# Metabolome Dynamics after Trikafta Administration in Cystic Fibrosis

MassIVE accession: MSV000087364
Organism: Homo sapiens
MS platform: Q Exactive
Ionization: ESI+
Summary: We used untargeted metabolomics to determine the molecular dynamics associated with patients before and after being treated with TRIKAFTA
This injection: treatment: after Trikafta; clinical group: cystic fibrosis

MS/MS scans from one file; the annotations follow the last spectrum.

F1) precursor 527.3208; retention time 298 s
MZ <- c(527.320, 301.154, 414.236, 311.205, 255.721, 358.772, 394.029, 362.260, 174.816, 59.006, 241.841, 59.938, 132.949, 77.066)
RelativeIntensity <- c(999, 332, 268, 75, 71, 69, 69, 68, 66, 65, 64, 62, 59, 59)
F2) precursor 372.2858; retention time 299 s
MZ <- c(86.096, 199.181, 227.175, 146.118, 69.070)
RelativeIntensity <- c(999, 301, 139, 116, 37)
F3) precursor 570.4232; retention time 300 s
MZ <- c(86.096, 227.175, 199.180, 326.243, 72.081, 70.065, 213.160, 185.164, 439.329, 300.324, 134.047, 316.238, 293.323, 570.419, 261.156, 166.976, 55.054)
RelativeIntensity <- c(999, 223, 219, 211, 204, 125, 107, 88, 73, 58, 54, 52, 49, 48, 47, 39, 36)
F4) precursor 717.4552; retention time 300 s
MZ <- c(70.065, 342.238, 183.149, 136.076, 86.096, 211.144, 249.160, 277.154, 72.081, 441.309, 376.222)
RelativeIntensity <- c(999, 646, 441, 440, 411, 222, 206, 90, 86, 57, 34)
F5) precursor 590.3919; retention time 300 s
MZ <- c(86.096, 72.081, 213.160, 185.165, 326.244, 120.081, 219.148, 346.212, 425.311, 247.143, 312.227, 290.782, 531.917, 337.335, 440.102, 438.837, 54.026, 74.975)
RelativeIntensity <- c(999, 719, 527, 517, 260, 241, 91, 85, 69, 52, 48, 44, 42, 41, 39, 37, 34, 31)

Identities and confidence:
F1 (527.3208): Likely formula C27H44N4O5 ([M+Na]+, ion C27H44N4NaO5+). This ion alone may not settle the call.
Peak assignments: 301.154 C17H21N2O3+; 311.205 C13H28N4NaO3+; 362.260 C24H32N3+; 414.236 C21H33N3NaO4+; 527.320 C27H44N4NaO5+ precursor
F2 (372.2858): Likely formula C19H37N3O4 ([M+H]+, ion C19H38N3O4+).
Peak assignments: 86.096 C5H12N+; 146.118 C7H16NO2+; 199.181 C11H23N2O+; 227.175 C12H23N2O2+
F3 (570.4232): Likely formula C29H55N5O6 ([M+H]+, ion C29H56N5O6+). Likely class: Carboxylic acids and derivatives. Estimated probability 0.97.
Peak assignments: 70.065 C4H8N+; 72.081 C4H10N+; 86.096 C5H12N+; 185.164 C10H21N2O+; 199.180 C11H23N2O+; 213.160 C11H21N2O2+; 227.175 C12H23N2O2+; 261.156 C10H21N4O4+; 326.243 C17H32N3O3+; 570.419 C29H56N5O6+ precursor
F4 (717.4552): Likely formula C37H60N6O8 ([M+H]+, ion C37H61N6O8+). Likely class: Carboxylic acids and derivatives. Estimated probability 0.99.
Peak assignments: 70.065 C4H8N+; 72.081 C4H10N+; 86.096 C5H12N+; 136.076 C8H10NO+; 183.149 C10H19N2O+; 211.144 C11H19N2O2+; 249.160 C14H21N2O2+; 277.154 C15H21N2O3+; 342.238 C17H32N3O4+
F5 (590.3919): Likely formula C31H51N5O6 ([M+H]+, ion C31H52N5O6+). Estimated probability 0.99.
Peak assignments: 72.081 C4H10N+; 86.096 C5H12N+; 120.081 C8H10N+; 185.165 C10H21N2O+; 213.160 C11H21N2O2+; 219.148 C13H19N2O+; 326.244 C17H32N3O3+; 346.212 C19H28N3O3+; 425.311 C22H41N4O4+
